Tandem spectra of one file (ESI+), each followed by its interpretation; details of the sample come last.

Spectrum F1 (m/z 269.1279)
mz:254.105 ab:999 = C15H14N2O2+•
mz:269.128 ab:463 = C16H17N2O2+ precursor
mz:239.082 ab:227 = C14H11N2O2+ (C2H6 lost)
mz:226.110 ab:199 = C14H14N2O+•
mz:241.133 ab:89 = C15H17N2O+ (CO lost)
mz:211.086 ab:64 = C13H11N2O+ (C3H6O lost)
mz:225.102 ab:63 = C14H13N2O+ (C2H4O lost)
mz:255.108 ab:53
mz:253.097 ab:49 = C15H13N2O2+ (CH4 lost)
mz:107.086 ab:48 = C8H11+
mz:93.070 ab:42 = C7H9+
mz:196.112 ab:42 = C14H14N+ (C2H3NO2 lost)
mz:81.070 ab:40
mz:95.086 ab:38
mz:116.986 ab:37
mz:224.107 ab:37
mz:98.975 ab:34
mz:149.132 ab:34
mz:69.070 ab:32
mz:121.101 ab:30
mz:149.096 ab:30
mz:85.029 ab:30
Assignment: C16H17N2O2+; most likely C16H16N2O2 as [M+H]+. No structure assigned. Estimated probability 0.90. Eluted at 4.7 min.
Candidates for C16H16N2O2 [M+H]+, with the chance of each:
  C=C1C=C(C)c2cc3c(C)cc(O)nc3c(O)c2N1C 0.17
  CC1=CC(C)N2C(=O)C3=C4C(C)=CC(C)N4C(=O)C3=C12 0.08
  CC1=C(C)CC2=C(C1)C(=O)c1nc(C)c(C)nc1C2=O 0.08
  CC1(C)C(=O)Nc2cc3c4c([nH]c3cc21)C(=O)CCC4 (in silico) 0.03
  not listed 0.64

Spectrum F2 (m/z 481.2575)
mz:481.259 ab:999 = C21H41N2O8S+ precursor
mz:85.028 ab:995 = C4H5O2+
mz:126.022 ab:574 = C2H8NO3S+
mz:356.243 ab:511 = C19H34NO5+
mz:231.159 ab:381 = C12H23O4+
mz:149.132 ab:270 = C11H17+
mz:60.081 ab:259 = C3H10N+
mz:144.102 ab:197 = C7H14NO2+
mz:167.143 ab:169 = C11H19O+
mz:302.141 ab:161 = C14H24NO4S+
mz:320.152 ab:114 = C14H26NO5S+
mz:89.060 ab:102 = C4H9O2+
mz:355.259 ab:92 = C19H35N2O4+
mz:212.165 ab:53 = C12H22NO2+
mz:81.070 ab:52 = C6H9+
mz:269.174 ab:52 = C15H25O4+
mz:162.112 ab:49 = C7H16NO3+
mz:83.086 ab:48 = C6H11+
mz:213.148 ab:47 = C12H21O3+
mz:357.246 ab:47
mz:93.070 ab:45 = C7H9+
mz:159.117 ab:44 = C12H15+
Assignment: C21H41N2O8S+; most likely C21H40N2O8S as [M+H]+. No structure assigned. Likely class: Fatty Acyls. Estimated probability 0.96. Eluted at 3.3 min.
Candidates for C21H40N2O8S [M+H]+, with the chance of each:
  C[N+](C)(C)CC(CC(=O)[O-])OC(=O)CCCCCCCCCCC(=O)NCCS(=O)(=O)O (in silico) 0.22
  not listed 0.78

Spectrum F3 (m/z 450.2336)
mz:133.101 ab:999
mz:193.122 ab:980 = C12H17O2+
mz:175.112 ab:862 = C12H15O+
mz:147.117 ab:630 = C11H15+
mz:95.086 ab:538 = C7H11+
mz:253.143 ab:403 = C14H21O4+
mz:93.070 ab:390 = C7H9+
mz:119.086 ab:355 = C9H11+
mz:313.164 ab:324 = C16H25O6+
mz:105.070 ab:315 = C8H9+
mz:131.086 ab:214 = C10H11+
mz:107.086 ab:209 = C8H11+
mz:109.101 ab:163 = C8H13+
mz:89.060 ab:163 = C4H9O2+
mz:115.075 ab:154 = C6H11O2+
mz:157.101 ab:145 = C12H13+
mz:55.055 ab:130 = C4H7+
mz:211.132 ab:125 = C12H19O3+
mz:81.070 ab:119 = C6H9+
mz:91.054 ab:119 = C7H7+
mz:67.055 ab:117 = C5H7+
mz:147.081 ab:106 = C10H11O+
Assignment: C20H36NO10+; most likely C20H32O10 as [M+NH4]+. No structure assigned. Estimated probability 0.98. Eluted at 4.5 min.

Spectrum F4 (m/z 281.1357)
mz:281.136 ab:999 = C13H22NaO5+ precursor
mz:221.115 ab:767 = C11H18NaO3+ (C2H4O2 lost)
mz:139.112 ab:317 = C9H15O+
mz:81.070 ab:135 = C6H9+
mz:234.951 ab:113
mz:121.101 ab:102 = C9H13+
mz:257.968 ab:77
mz:192.102 ab:56
mz:95.086 ab:54 = C7H11+
mz:195.186 ab:50
mz:222.119 ab:40
mz:199.133 ab:40 = C11H19O3+ (C2H3NaO2 lost)
mz:161.094 ab:33 = C9H14NaO+
mz:86.096 ab:29
mz:93.070 ab:29
mz:83.010 ab:27
mz:57.034 ab:27
mz:83.086 ab:19
mz:87.044 ab:18
mz:56.965 ab:17
mz:85.028 ab:16
mz:69.070 ab:16
Assignment: C13H22NaO5+; most likely C13H22O5 as [M+Na]+. No structure assigned. Another ion of the same compound would help confirm this. Estimated probability 0.91. Eluted at 4.2 min.

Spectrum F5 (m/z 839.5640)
mz:431.277 ab:999 = C24H40NaO5+
mz:89.060 ab:851
mz:133.086 ab:423
mz:87.044 ab:253 = C4H7O2+
mz:81.034 ab:221 = C5H5O+
mz:166.086 ab:124
mz:83.049 ab:113 = C5H7O+
mz:79.054 ab:106 = C6H7+
mz:432.281 ab:106
mz:81.070 ab:106 = C6H9+
mz:93.070 ab:104 = C7H9+
mz:95.049 ab:104 = C6H7O+
mz:105.070 ab:104 = C8H9+
mz:73.029 ab:100 = C3H5O2+
mz:131.085 ab:84 = C10H11+
mz:177.113 ab:68
mz:215.129 ab:67 = C11H19O4+
mz:101.060 ab:66 = C5H9O2+
mz:95.086 ab:64 = C7H11+
mz:97.065 ab:62 = C6H9O+
mz:149.096 ab:62 = C10H13O+
mz:90.063 ab:57
Assignment: Composition C48H80NaO10+; not identified further. Estimated probability 0.92. Eluted at 4.3 min.

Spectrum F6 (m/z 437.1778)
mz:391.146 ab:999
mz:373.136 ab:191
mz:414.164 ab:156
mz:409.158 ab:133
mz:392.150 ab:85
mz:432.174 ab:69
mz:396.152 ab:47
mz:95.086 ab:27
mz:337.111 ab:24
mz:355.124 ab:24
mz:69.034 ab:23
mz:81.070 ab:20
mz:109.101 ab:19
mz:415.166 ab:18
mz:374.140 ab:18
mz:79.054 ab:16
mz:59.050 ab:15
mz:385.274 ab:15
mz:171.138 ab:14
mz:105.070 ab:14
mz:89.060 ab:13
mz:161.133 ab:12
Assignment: No annotation. Eluted at 5.2 min.

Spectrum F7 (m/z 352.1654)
mz:159.092 ab:999 = C10H11N2+ tryptophan immonium
mz:144.081 ab:430 = C10H10N+
mz:335.139 ab:367 = C20H19N2O3+ (NH3 lost)
mz:130.065 ab:343 = C9H8N+ indolylmethyl (quinolinium)
mz:132.081 ab:244 = C9H10N+
mz:170.060 ab:220 = C11H8NO+
mz:120.081 ab:147 = C8H10N+ phenylalanine immonium
mz:146.060 ab:104 = C9H8NO+
mz:160.095 ab:44
mz:336.142 ab:41
mz:87.044 ab:29
mz:89.060 ab:25
mz:160.076 ab:25 = C10H10NO+
mz:145.084 ab:20
mz:70.065 ab:19
mz:293.128 ab:19 = C18H17N2O2+ (C2H5NO lost)
mz:289.133 ab:19 = C19H17N2O+ (CH5NO2 lost)
mz:133.085 ab:18
mz:307.143 ab:18 = C19H19N2O2+ (CH3NO lost)
mz:131.069 ab:17
mz:166.086 ab:16 = C9H12NO2+
mz:188.071 ab:15 = C11H10NO2+
Assignment: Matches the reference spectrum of Trp-Phe. Formula C20H21N3O3, ion [M+H]+, structure NC(Cc1c[nH]c2ccccc12)C(=O)NC(Cc1ccccc1)C(=O)O. Eluted at 3.3 min.

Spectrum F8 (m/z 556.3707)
mz:217.118 ab:999 = C9H17N2O4+
mz:70.065 ab:577 = C4H8N+
mz:86.096 ab:478 = C5H12N+
mz:227.175 ab:357 = C12H23N2O2+
mz:199.180 ab:309 = C11H23N2O+
mz:89.060 ab:100
mz:330.202 ab:76 = C15H28N3O5+
mz:133.086 ab:48
mz:218.122 ab:44
mz:229.154 ab:40
mz:340.260 ab:34
mz:199.108 ab:31
mz:87.044 ab:28
mz:211.144 ab:21
mz:228.179 ab:19
mz:116.070 ab:18
mz:183.150 ab:17
mz:200.184 ab:15
mz:72.081 ab:15
mz:85.028 ab:14
mz:215.140 ab:12
mz:359.185 ab:12
Assignment: C27H50N5O7+; most likely C27H49N5O7 as [M+H]+. No structure assigned. Likely class: Polypeptides. Estimated probability 0.96. Eluted at 3.2 min.

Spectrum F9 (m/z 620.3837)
mz:89.060 ab:999 = C4H9O2+
mz:145.086 ab:672 = C7H13O3+
mz:133.086 ab:615
mz:101.060 ab:307 = C5H9O2+
mz:87.044 ab:235 = C4H7O2+
mz:177.112 ab:159 = C8H17O4+
mz:189.112 ab:146 = C9H17O4+
mz:57.034 ab:132 = C3H5O+
mz:73.029 ab:128 = C3H5O2+
mz:99.044 ab:128 = C5H7O2+
mz:103.039 ab:119 = C4H7O3+
mz:59.050 ab:83 = C3H7O+
mz:70.065 ab:68
mz:381.195 ab:54
mz:131.070 ab:51 = C6H11O3+
mz:532.309 ab:46
mz:117.091 ab:42 = C6H13O2+
mz:73.065 ab:41 = C4H9O+
mz:255.112 ab:33
mz:447.346 ab:31
mz:126.055 ab:30
mz:86.097 ab:28
Assignment: C27H58NO14+; most likely C27H54O14 as [M+NH4]+. No structure assigned. Estimated probability 0.93. Eluted at 3.3 min.
Candidates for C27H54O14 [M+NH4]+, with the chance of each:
  CCOC(=O)CCOCCOCCOCCOCCOCCOCCOCCOCCOCCOCCOCCO 0.30
  OCCOCCOCCOCCOCCOCCOCCOCCOCCOCCOCCOCCOCC1CO1 0.13
  COCCOCCOCCOCCOCCOCCOCCOCCOCCOCCOCCOCCC(=O)OC 0.07
  not listed 0.50

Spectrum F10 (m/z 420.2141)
mz:120.081 ab:999 = C8H10N+
mz:166.086 ab:800 = C9H12NO2+
mz:163.112 ab:508 = C11H15O+
mz:283.153 ab:419 = C15H23O5+
mz:223.133 ab:316 = C13H19O3+
mz:105.070 ab:241 = C8H9+
mz:145.101 ab:239 = C11H13+
mz:156.102 ab:120 = C8H14NO2+
mz:121.101 ab:110 = C9H13+
mz:93.070 ab:79 = C7H9+
mz:237.123 ab:77 = C12H17N2O3+
mz:86.096 ab:69 = C5H12N+
mz:255.134 ab:55 = C12H19N2O4+
mz:119.085 ab:54 = C9H11+
mz:135.117 ab:47 = C10H15+
mz:117.070 ab:47 = C9H9+
mz:121.065 ab:43 = C8H9O+
mz:107.085 ab:39
mz:121.084 ab:36
mz:181.122 ab:35
mz:257.128 ab:34
mz:91.054 ab:31
Assignment: C21H30N3O6+; most likely C21H29N3O6 as [M+H]+. No structure assigned. Estimated probability 0.90. Eluted at 4.2 min.

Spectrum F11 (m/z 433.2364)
mz:85.028 ab:999 = C4H5O2+
mz:433.237 ab:595 = C20H37N2O6S+ precursor
mz:253.143 ab:279 = C14H21O4+
mz:130.086 ab:212 = C6H12NO2+
mz:89.060 ab:176 = C4H9O2+
mz:144.102 ab:175 = C7H14NO2+
mz:60.081 ab:155 = C3H10N+
mz:151.112 ab:121 = C10H15O+
mz:133.086 ab:94
mz:123.117 ab:88 = C9H15+
mz:169.122 ab:80 = C10H17O2+
mz:81.070 ab:79 = C6H9+
mz:87.044 ab:67 = C4H7O2+
mz:122.027 ab:65 = C3H8NO2S+
mz:109.101 ab:58 = C8H13+
mz:67.055 ab:46 = C5H7+
mz:84.081 ab:43 = C5H10N+
mz:70.065 ab:38
mz:298.201 ab:38
mz:133.101 ab:36
mz:95.049 ab:36
mz:148.097 ab:31
Assignment: C20H37N2O6S+; most likely C20H36N2O6S as [M+H]+. No structure assigned. Estimated probability 0.92. Eluted at 3.3 min.
Candidates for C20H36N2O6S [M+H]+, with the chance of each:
  CCCCCC=CC(CC(=O)OC(CC(=O)[O-])C[N+](C)(C)C)SCC(N)C(=O)O (in silico) 0.14
  CCCCCC=CC(CC(=O)OC(CCC(=O)[O-])[N+](C)(C)C)SCC(N)C(=O)O (in silico) 0.03
  not listed 0.83

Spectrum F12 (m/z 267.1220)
mz:207.101 ab:999 = C12H15O3+ (C2H4O2 lost)
mz:165.055 ab:858 = C9H9O3+
mz:267.122 ab:620 = C14H19O5+ precursor
mz:203.106 ab:579 = C13H15O2+ (CH2O2 + H2O lost)
mz:149.096 ab:564 = C10H13O+
mz:231.102 ab:296 = C14H15O3+ (2 H2O lost)
mz:221.117 ab:275 = C13H17O3+ (CH2O2 lost)
mz:101.023 ab:244 = C4H5O3+
mz:189.091 ab:241 = C12H13O2+ (C2H6O3 lost)
mz:249.112 ab:221 = C14H17O4+ (H2O lost)
mz:153.055 ab:195 = C8H9O3+
mz:211.060 ab:180 = C10H11O5+ (C4H8 lost)
mz:55.018 ab:109 = C3H3O+
mz:193.049 ab:108 = C10H9O4+ (C4H10O lost)
mz:181.170 ab:86
mz:73.029 ab:73 = C3H5O2+
mz:163.112 ab:72 = C11H15O+
mz:161.096 ab:69 = C11H13O+
mz:185.096 ab:69 = C13H13O+ (CH6O4 lost)
mz:107.086 ab:65 = C8H11+
mz:151.039 ab:59 = C8H7O3+
mz:208.105 ab:57
Assignment: Ion formula probably C14H19O5+. Estimated probability 0.79. Eluted at 3.6 min.

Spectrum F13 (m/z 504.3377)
mz:89.060 ab:999 = C4H9O2+
mz:133.086 ab:554
mz:117.091 ab:538 = C6H13O2+
mz:73.065 ab:449 = C4H9O+
mz:148.004 ab:299
mz:87.044 ab:160 = C4H7O2+
mz:177.112 ab:151 = C8H17O4+
mz:161.117 ab:141 = C8H17O3+
mz:70.065 ab:92
mz:85.029 ab:81 = C4H5O2+
mz:86.096 ab:67
mz:447.348 ab:41
mz:73.029 ab:38
mz:234.146 ab:38
mz:131.070 ab:37
mz:103.039 ab:35
mz:277.155 ab:33
mz:90.063 ab:32
mz:116.071 ab:31
mz:249.159 ab:29
mz:144.102 ab:29
mz:136.075 ab:29
Assignment: Composition C22H50NO11+; not identified further. Likely class: Organooxygen compounds. Estimated probability 0.99. Eluted at 3.3 min.

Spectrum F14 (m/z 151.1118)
mz:69.070 ab:999 = C5H9+ (C5H6O lost)
mz:151.112 ab:955 = C10H15O+ precursor
mz:93.070 ab:790 = C7H9+ (C3H6O lost)
mz:128.019 ab:767
mz:95.049 ab:571 = C6H7O+ (C4H8 lost)
mz:81.070 ab:541 = C6H9+ (C4H6O lost)
mz:79.054 ab:493 = C6H7+ (C4H8O lost)
mz:107.086 ab:472 = C8H11+ (C2H4O lost)
mz:109.101 ab:441 = C8H13+ (C2H2O lost)
mz:100.024 ab:360
mz:71.049 ab:311 = C4H7O+ (C6H8 lost)
mz:109.065 ab:310 = C7H9O+ (C3H6 lost)
mz:105.070 ab:298 = C8H9+ (C2H6O lost)
mz:57.034 ab:265 = C3H5O+ (C7H10 lost)
mz:88.023 ab:234
mz:91.054 ab:216 = C7H7+ (C3H8O lost)
mz:67.055 ab:215 = C5H7+ (C5H8O lost)
mz:133.101 ab:214
mz:105.003 ab:193
mz:146.030 ab:139
mz:89.060 ab:134
mz:123.117 ab:134 = C9H15+ (CO lost)
Assignment: Composition C10H15O+; not identified further. Estimated probability 1.00. Eluted at 4.4 min.

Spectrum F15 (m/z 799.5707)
mz:355.263 ab:999 = C24H35O2+
mz:373.274 ab:385 = C24H37O3+
mz:356.267 ab:108
mz:337.252 ab:62 = C24H33O+
mz:213.164 ab:55 = C16H21+
mz:319.242 ab:45 = C24H31+
mz:245.154 ab:45 = C16H21O2+
mz:374.277 ab:41
mz:159.117 ab:37
mz:145.101 ab:31
mz:199.148 ab:30
mz:209.133 ab:27
mz:227.179 ab:27
mz:227.143 ab:26
mz:241.195 ab:26
mz:107.086 ab:25
mz:133.101 ab:23
mz:147.117 ab:23
mz:261.185 ab:19
mz:95.085 ab:19
mz:81.070 ab:19
mz:247.169 ab:19
Assignment: Composition C48H79O9+; not identified further. Another ion of the same compound would help confirm this. Estimated probability 0.95. Eluted at 4.9 min.

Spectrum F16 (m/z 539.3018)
mz:441.334 ab:999 = C27H46NaO3+ (H2O4S lost)
mz:459.345 ab:133 = C27H48NaO4+ (SO3 lost)
mz:442.338 ab:124
mz:423.324 ab:49
mz:89.060 ab:38
mz:405.313 ab:26
mz:157.101 ab:21 = C12H13+
mz:81.070 ab:18
mz:460.348 ab:16
mz:133.086 ab:16
mz:142.939 ab:15
mz:87.044 ab:14
mz:95.086 ab:14
mz:93.070 ab:13
mz:107.086 ab:12 = C8H11+
mz:109.101 ab:12 = C8H13+
mz:79.054 ab:10
Assignment: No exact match. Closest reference: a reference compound, CC(CCC(CCO)OS(=O)(=O)O)C1CCC2C3C(O)CC4CC(O)CCC4(C)C3CC(O)C12C ([M+Na]+ 541.2806), shifted by -1.9793 (+CH2 -O). Formula C27H48O7S, [M+Na]+. The scaffold is a hypothesis. Eluted at 4.8 min.

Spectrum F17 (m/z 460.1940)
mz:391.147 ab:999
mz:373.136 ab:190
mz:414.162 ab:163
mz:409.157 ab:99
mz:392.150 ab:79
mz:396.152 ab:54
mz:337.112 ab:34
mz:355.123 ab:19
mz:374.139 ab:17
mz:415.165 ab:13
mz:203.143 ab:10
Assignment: Unassigned. Eluted at 5.2 min.

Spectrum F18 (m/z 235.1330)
mz:175.112 ab:999 = C12H15O+ (C2H4O2 lost)
mz:133.101 ab:813
mz:212.964 ab:671
mz:235.133 ab:657 = C14H19O3+ precursor
mz:105.070 ab:595 = C8H9+
mz:142.078 ab:559 = C11H10+•
mz:131.086 ab:522 = C10H11+
mz:113.964 ab:438
mz:91.054 ab:398 = C7H7+
mz:117.070 ab:385 = C9H9+
mz:119.086 ab:305 = C9H11+
mz:129.070 ab:287 = C10H9+
mz:189.041 ab:279
mz:98.975 ab:259
mz:147.080 ab:243 = C10H11O+ (C4H8O2 lost)
mz:157.101 ab:225 = C12H13+ (C2H6O3 lost)
mz:134.996 ab:224
mz:67.055 ab:224 = C5H7+
mz:56.965 ab:223
mz:116.986 ab:215
mz:171.033 ab:204
mz:121.065 ab:203 = C8H9O+
Assignment: Composition C14H19O3+; not identified further. May be an in-source fragment. Estimated probability 0.99. Eluted at 4.5 min.

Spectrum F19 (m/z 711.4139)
mz:711.415 ab:999 = C32H64NaO15+ precursor
mz:89.060 ab:899 = C4H9O2+
mz:133.086 ab:457
mz:87.044 ab:362 = C4H7O2+
mz:73.029 ab:241 = C3H5O2+
mz:177.112 ab:160 = C8H17O4+
mz:80.055 ab:115
mz:73.065 ab:102 = C4H9O+
mz:102.068 ab:93
mz:365.149 ab:84
mz:202.218 ab:66
mz:137.063 ab:50
mz:71.050 ab:44 = C4H7O+
mz:146.095 ab:42
mz:105.070 ab:39 = C8H9+
mz:168.107 ab:39
mz:117.091 ab:36 = C6H13O2+
mz:135.117 ab:35
mz:67.055 ab:35
mz:83.086 ab:33
mz:81.070 ab:33
mz:83.049 ab:32
Assignment: C32H64NaO15+; most likely C32H64O15 as [M+Na]+. No structure assigned. Another ion of the same compound would help confirm this. Estimated probability 0.92. Eluted at 4.7 min.

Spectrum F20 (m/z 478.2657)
mz:120.081 ab:999 = C8H10N+
mz:171.113 ab:728 = C8H15N2O2+
mz:143.118 ab:690 = C7H15N2O+
mz:191.118 ab:655 = C11H15N2O+
mz:219.113 ab:439 = C12H15N2O2+
mz:242.150 ab:366 = C11H20N3O3+
mz:237.123 ab:358 = C12H17N2O3+
mz:72.081 ab:300 = C4H10N+
mz:89.060 ab:142
mz:308.160 ab:130 = C15H22N3O4+
mz:361.223 ab:101 = C19H29N4O3+
mz:70.065 ab:70 = C4H8N+
mz:133.086 ab:66
mz:197.128 ab:61 = C10H17N2O2+
mz:284.091 ab:53
mz:273.160 ab:50 = C16H21N2O2+
mz:245.164 ab:46 = C15H21N2O+
mz:256.096 ab:46
mz:389.217 ab:43 = C20H29N4O4+ (C3H7NO2 lost)
mz:87.044 ab:35
mz:478.269 ab:34 = C23H36N5O6+ precursor
mz:344.197 ab:32
Assignment: C23H36N5O6+; most likely C23H35N5O6 as [M+H]+. No structure assigned. Likely class: Polypeptides. Estimated probability 0.99. Eluted at 3.2 min.
Candidates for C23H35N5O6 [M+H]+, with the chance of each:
  CC(N)C(=O)NC(C(=O)NC(C)C(=O)NC(Cc1ccccc1)C(=O)NC(C)C(=O)O)C(C)C (in silico) 0.13
  CC(C)CC(NC(=O)CN)C(=O)NC(C)C(=O)NC(Cc1ccccc1)C(=O)NC(C)C(=O)O 0.08
  not listed 0.79

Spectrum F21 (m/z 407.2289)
mz:143.118 ab:999 = C7H15N2O+
mz:166.086 ab:762 = C9H12NO2+
mz:171.113 ab:689 = C8H15N2O2+
mz:237.123 ab:597 = C12H17N2O3+
mz:72.081 ab:527 = C4H10N+
mz:120.081 ab:241 = C8H10N+
mz:242.150 ab:133 = C11H20N3O3+
mz:191.118 ab:69 = C11H15N2O+
mz:89.060 ab:54
mz:197.128 ab:41 = C10H17N2O2+
mz:86.096 ab:41 = C5H12N+
mz:238.127 ab:33
mz:144.122 ab:28
mz:133.086 ab:26
mz:167.090 ab:23
mz:172.116 ab:22
mz:70.065 ab:21
mz:136.076 ab:20
mz:118.086 ab:17
mz:87.044 ab:15
mz:197.080 ab:14
mz:346.176 ab:11
Assignment: C20H31N4O5+; most likely C20H30N4O5 as [M+H]+. No structure assigned. Likely class: Polypeptides. Estimated probability 1.00. Eluted at 3.2 min.
Candidates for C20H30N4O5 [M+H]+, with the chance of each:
  CC(N)C(=O)NC(C(=O)NC(C)C(=O)NC(Cc1ccccc1)C(=O)O)C(C)C 0.30
  CC(NC(=O)C(C)NC(=O)C(N)C(C)C)C(=O)NC(Cc1ccccc1)C(=O)O 0.28
  not listed 0.42

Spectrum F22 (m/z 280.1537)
mz:262.144 ab:999 = C15H20NO3+ (H2O lost)
mz:234.149 ab:864 = C14H20NO2+ (CH2O2 lost)
mz:280.154 ab:696 = C15H22NO4+ precursor
mz:150.055 ab:81 = C8H8NO2+
mz:97.101 ab:76 = C7H13+
mz:263.147 ab:71
mz:164.071 ab:66 = C9H10NO2+
mz:178.086 ab:54 = C10H12NO2+
mz:55.055 ab:48 = C4H7+
mz:235.152 ab:45
mz:178.050 ab:44 = C9H8NO3+
mz:137.047 ab:36
mz:261.197 ab:31
mz:192.066 ab:31
mz:69.070 ab:28
mz:206.081 ab:26
mz:239.125 ab:25
mz:192.102 ab:24
mz:138.055 ab:20
mz:81.070 ab:19
mz:87.044 ab:16
mz:234.951 ab:16
Assignment: Composition C15H22NO4+; not identified further. Estimated probability 1.00. Eluted at 4.9 min.

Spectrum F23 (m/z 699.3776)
mz:699.378 ab:999 = C30H60NaO16+ precursor
mz:89.060 ab:139 = C4H9O2+
mz:315.111 ab:89
mz:133.086 ab:80
mz:87.044 ab:47 = C4H7O2+
mz:216.123 ab:39
mz:202.107 ab:23
mz:639.356 ab:21 = C28H56NaO14+ (C2H4O2 lost)
mz:123.117 ab:19 = C9H15+
mz:70.065 ab:11
mz:177.112 ab:10 = C8H17O4+
mz:284.183 ab:10
mz:71.049 ab:9 = C4H7O+
mz:84.081 ab:9
mz:413.080 ab:8
mz:135.020 ab:8
mz:81.033 ab:8 = C5H5O+
mz:103.039 ab:8 = C4H7O3+
mz:159.066 ab:7 = C7H11O4+
mz:99.044 ab:7 = C5H7O2+
mz:67.054 ab:6 = C5H7+
mz:107.070 ab:6 = C4H11O3+
Assignment: C30H60NaO16+; most likely C30H60O16 as [M+Na]+. No structure assigned. Likely class: Organooxygen compounds. Another ion of the same compound would help confirm this. Estimated probability 0.91. Eluted at 3.5 min.

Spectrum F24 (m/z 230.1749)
mz:142.159 ab:999 = C9H20N+ (C3H4O3 lost)
mz:230.175 ab:548 = C12H24NO3+ precursor
mz:116.071 ab:247 = C5H10NO2+
mz:114.128 ab:237 = C7H16N+
mz:170.154 ab:234 = C10H20NO+ (C2H4O2 lost)
mz:97.101 ab:167 = C7H13+
mz:69.070 ab:158 = C5H9+
mz:83.086 ab:116 = C6H11+
mz:125.096 ab:103 = C8H13O+
mz:88.039 ab:88 = C3H6NO2+
mz:55.055 ab:85 = C4H7+
mz:212.164 ab:68 = C12H22NO2+ (H2O lost)
mz:149.132 ab:60 = C11H17+ (CH7NO3 lost)
mz:93.070 ab:55 = C7H9+
mz:98.060 ab:54 = C5H8NO+
mz:117.055 ab:54 = C5H9O3+
mz:107.085 ab:53 = C8H11+
mz:70.065 ab:48 = C4H8N+
mz:143.162 ab:48
mz:189.112 ab:37
mz:81.070 ab:36
mz:99.044 ab:36
Assignment: Composition C12H24NO3+; not identified further. Estimated probability 0.95. Eluted at 3.6 min.

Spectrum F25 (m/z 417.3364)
mz:381.316 ab:999
mz:161.133 ab:875 = C12H17+
mz:221.154 ab:802 = C14H21O2+
mz:81.070 ab:689 = C6H9+
mz:109.101 ab:508 = C8H13+
mz:159.117 ab:463 = C12H15+
mz:107.086 ab:456 = C8H11+
mz:389.131 ab:447
mz:399.328 ab:445 = C27H43O2+ (H2O lost)
mz:127.112 ab:421 = C8H15O+
mz:121.101 ab:421 = C9H13+
mz:95.086 ab:344 = C7H11+
mz:145.101 ab:341 = C11H13+
mz:203.143 ab:334
mz:175.148 ab:328 = C13H19+
mz:281.175 ab:323
mz:363.305 ab:309
mz:93.070 ab:305 = C7H9+
mz:185.132 ab:281 = C14H17+
mz:133.101 ab:276
mz:253.195 ab:267
mz:119.085 ab:267 = C9H11+
Assignment: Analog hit: 24-oxocholesterol (LMST01010133) | CC(C)C(=O)CCC(C)C1CCC2C3CC=C4CC(O)CCC4(C)C3CCC12C | [M+H-H2O]+ | delta +34.0055 | +H2O2. That gives C27H45O3+. The formula is firmer than the structure. Eluted at 5.0 min.

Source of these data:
Species: Homo sapiens
MS platform: Q Exactive
Study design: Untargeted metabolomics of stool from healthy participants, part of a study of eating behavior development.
Material: stool
Clinical group: healthy
Extract: ethanol-water (9:1)
Method: C18 RP-UHPLC, Q Exactive, positive mode
Study: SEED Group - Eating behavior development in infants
